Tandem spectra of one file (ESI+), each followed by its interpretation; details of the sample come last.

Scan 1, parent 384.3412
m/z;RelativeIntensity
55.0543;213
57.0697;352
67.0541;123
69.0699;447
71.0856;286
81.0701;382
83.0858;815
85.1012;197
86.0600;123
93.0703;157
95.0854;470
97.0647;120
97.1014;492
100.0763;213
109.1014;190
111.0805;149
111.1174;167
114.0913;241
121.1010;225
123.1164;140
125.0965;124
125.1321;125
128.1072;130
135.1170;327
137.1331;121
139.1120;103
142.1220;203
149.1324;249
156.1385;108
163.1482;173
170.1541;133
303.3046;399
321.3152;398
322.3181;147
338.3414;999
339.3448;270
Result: Ion C23H46NO3+, likely [M+H]+ of C23H45NO3; structure open. (p = 0.98). Retention 10.6 min.

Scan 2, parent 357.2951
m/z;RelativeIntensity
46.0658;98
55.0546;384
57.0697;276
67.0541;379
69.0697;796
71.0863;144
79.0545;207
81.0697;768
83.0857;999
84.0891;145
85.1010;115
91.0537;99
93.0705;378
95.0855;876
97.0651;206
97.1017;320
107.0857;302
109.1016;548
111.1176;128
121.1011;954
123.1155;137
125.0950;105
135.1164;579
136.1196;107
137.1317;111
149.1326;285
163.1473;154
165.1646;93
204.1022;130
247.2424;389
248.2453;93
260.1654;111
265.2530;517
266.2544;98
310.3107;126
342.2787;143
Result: Peaks explained: 121.1011 C9H13+, 95.0855 C7H11+, 83.0857 C6H11+. Ion C21H41O4+, likely [M+H]+ of C21H40O4; structure open. Class: Glycerolipids. (p = 0.98). Retention 10.1 min.

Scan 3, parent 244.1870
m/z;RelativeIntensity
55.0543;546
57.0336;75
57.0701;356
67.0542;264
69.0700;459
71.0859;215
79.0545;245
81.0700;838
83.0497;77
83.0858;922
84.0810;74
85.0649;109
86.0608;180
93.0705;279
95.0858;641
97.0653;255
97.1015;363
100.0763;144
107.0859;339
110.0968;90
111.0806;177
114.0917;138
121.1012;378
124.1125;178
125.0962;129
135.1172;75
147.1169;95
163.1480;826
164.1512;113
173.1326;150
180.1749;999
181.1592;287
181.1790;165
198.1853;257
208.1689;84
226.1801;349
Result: Ion C13H26NO3+, likely [M+H]+ of C13H25NO3; structure open. Class: Fatty Acyls. (p = 0.99). Retention 7.1 min.
Possible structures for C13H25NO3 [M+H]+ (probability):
13-amino-13-oxotridecanoic acid, NC(=O)CCCCCCCCCCCC(=O)O (in silico) (0.19)
something else (0.81)

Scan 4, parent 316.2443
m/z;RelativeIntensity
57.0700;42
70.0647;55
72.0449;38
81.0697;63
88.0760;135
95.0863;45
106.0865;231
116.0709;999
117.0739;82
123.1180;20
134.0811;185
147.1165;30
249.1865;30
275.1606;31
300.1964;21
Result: Ion formula C17H34NO4+; adduct and structure open. Class: Fatty Acyls. (p = 1.00). Retention 8.9 min.

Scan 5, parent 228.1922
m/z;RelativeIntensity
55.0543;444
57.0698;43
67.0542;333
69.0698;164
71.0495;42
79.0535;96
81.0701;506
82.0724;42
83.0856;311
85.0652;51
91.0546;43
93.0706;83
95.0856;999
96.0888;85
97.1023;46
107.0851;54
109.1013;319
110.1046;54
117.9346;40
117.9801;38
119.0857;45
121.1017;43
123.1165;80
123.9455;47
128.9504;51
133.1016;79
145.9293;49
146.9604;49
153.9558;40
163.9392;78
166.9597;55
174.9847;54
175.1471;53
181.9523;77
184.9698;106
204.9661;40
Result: Ion formula C13H26NO2+; adduct and structure open. (p = 1.00). Retention 7.5 min.

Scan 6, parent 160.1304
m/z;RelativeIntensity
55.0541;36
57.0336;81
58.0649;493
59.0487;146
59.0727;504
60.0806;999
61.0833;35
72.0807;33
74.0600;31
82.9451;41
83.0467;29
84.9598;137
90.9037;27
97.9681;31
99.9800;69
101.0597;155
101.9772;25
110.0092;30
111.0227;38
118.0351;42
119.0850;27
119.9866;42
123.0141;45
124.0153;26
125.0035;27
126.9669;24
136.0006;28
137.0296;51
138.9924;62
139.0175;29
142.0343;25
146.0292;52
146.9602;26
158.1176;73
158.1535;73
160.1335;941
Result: Ion formula C8H18NO2+; adduct and structure open. (p = 0.92). Retention 1.1 min.

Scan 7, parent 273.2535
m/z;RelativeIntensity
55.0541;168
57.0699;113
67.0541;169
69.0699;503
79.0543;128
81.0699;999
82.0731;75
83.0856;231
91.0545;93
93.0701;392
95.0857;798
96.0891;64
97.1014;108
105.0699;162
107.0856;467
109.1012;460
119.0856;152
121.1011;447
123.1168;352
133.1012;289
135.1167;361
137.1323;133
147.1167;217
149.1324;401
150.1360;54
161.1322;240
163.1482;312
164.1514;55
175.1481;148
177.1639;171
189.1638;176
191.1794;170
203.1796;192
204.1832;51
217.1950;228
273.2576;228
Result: Main product ions: 95.0857 C7H11+, 81.0699 C6H9+, 69.0699 C5H9+. Ion formula C20H33+; adduct and structure open. (p = 1.00). Retention 9.9 min.

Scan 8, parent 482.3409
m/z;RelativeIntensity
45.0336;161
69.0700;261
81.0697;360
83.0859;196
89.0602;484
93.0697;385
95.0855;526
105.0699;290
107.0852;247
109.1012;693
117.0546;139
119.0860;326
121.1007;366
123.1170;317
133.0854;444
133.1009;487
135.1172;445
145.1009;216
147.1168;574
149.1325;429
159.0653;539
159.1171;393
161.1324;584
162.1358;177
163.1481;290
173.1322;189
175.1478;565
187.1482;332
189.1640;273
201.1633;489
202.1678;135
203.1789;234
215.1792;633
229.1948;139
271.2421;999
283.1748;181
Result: Ion C27H48NO6+, likely [M+NH4]+ of C27H44O6; structure open. Class: Prenol lipids. (p = 0.94). Retention 9.7 min.

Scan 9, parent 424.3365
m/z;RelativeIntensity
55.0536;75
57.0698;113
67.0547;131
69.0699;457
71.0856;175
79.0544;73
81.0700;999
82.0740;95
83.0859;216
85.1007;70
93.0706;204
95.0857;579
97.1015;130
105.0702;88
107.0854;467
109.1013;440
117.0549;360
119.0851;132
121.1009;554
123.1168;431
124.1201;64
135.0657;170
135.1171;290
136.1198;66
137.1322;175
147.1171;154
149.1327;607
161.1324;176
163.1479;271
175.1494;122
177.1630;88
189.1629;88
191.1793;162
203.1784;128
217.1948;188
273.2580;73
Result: Assigned ions: 149.1327 C11H17+, 121.1009 C9H13+, 95.0857 C7H11+, 81.0700 C6H9+. Ion C25H46NO4+, likely [M+NH4]+ of C25H42O4; structure open. Class: Prenol lipids. (p = 0.96). Retention 10.4 min.

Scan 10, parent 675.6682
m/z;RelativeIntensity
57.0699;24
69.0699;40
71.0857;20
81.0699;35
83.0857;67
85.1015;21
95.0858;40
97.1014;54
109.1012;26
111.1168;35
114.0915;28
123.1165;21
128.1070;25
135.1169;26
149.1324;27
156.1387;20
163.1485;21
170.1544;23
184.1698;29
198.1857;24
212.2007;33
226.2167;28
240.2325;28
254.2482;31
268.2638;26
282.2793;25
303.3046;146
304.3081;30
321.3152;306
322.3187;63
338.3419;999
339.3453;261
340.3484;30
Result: Assigned ions: 338.3419 C22H44NO+, 321.3152 C22H41O+, 303.3046 C22H39+, 83.0857 C6H11+. Ion formula C44H87N2O2+; adduct and structure open. Class: Fatty Acyls. (p = 1.00). Retention 10.9 min.

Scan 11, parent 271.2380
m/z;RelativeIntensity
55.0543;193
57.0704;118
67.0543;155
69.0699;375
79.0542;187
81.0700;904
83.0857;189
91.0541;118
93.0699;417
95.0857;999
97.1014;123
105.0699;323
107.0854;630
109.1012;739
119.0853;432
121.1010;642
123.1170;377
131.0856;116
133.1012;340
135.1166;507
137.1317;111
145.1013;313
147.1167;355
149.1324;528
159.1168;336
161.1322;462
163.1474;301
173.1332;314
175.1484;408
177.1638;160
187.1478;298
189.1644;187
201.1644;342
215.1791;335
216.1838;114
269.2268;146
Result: Ion formula C20H31+; adduct and structure open. (p = 1.00). Retention 9.8 min.

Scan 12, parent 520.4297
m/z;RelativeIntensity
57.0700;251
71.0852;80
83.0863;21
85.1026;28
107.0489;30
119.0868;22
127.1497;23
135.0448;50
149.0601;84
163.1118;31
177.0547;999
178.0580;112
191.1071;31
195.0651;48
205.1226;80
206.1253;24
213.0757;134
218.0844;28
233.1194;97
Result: Ion C32H58NO4+, likely [M+NH4]+ of C32H54O4; structure open. (p = 0.92). Retention 11.9 min.

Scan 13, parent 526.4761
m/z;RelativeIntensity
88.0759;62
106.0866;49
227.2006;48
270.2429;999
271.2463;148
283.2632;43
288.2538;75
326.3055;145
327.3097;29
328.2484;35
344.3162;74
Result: Ion formula C32H64NO4+; adduct and structure open. Class: Fatty Acyls. (p = 1.00). Retention 11.7 min.

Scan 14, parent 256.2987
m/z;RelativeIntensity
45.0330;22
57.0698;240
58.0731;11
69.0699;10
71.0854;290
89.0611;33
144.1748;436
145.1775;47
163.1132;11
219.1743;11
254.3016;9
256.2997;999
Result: Ion formula C17H38N+; adduct and structure open. Class: Organonitrogen compounds. (p = 1.00). Retention 13.6 min.

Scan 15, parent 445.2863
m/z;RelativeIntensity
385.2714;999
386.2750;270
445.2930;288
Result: Ion C25H42NaO5+, likely [M+Na]+ of C25H42O5; structure open. (p = 0.99). Retention 9.4 min.

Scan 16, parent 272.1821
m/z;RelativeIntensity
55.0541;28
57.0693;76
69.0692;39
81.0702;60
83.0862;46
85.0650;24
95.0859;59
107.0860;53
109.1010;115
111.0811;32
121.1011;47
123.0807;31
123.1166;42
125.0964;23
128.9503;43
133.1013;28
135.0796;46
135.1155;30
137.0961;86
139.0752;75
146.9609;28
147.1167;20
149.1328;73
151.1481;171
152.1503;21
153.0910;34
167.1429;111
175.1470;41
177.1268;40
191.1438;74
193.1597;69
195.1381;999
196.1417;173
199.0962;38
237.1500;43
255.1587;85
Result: Ion C14H26NO4+, likely [M+NH4]+ of C14H22O4; structure open. (p = 0.95). Retention 7.6 min.
Possible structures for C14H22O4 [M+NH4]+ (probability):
CCC1(C(C)C)OC(=O)C(=C(C)OC(C)=O)C1C (0.16)
CC(C)(C)CC(C)(C)C1=CC(=O)OC1CC(=O)O (0.06)
CCC1(CC)OC(=O)C(=C(C)OC(C)=O)C1(C)C (0.05)
something else (0.73)

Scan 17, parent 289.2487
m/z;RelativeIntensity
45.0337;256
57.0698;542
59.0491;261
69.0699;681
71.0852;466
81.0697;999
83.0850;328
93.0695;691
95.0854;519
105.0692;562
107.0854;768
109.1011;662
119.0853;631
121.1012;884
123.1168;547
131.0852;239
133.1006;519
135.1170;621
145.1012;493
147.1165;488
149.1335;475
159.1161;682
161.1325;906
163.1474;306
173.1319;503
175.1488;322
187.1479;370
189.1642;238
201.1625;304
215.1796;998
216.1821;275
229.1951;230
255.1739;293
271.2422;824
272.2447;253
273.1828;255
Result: Ion formula C20H33O+; adduct and structure open. (p = 1.00). Retention 9.5 min.

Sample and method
Organism or sample type: Taonia atomaria
Instrument: LCMS q-TOF
Extract: methanol surface dip (5 s)
Material: thallus surface
Project: Taonia atomaria intrathallE project LCMS pos
Repository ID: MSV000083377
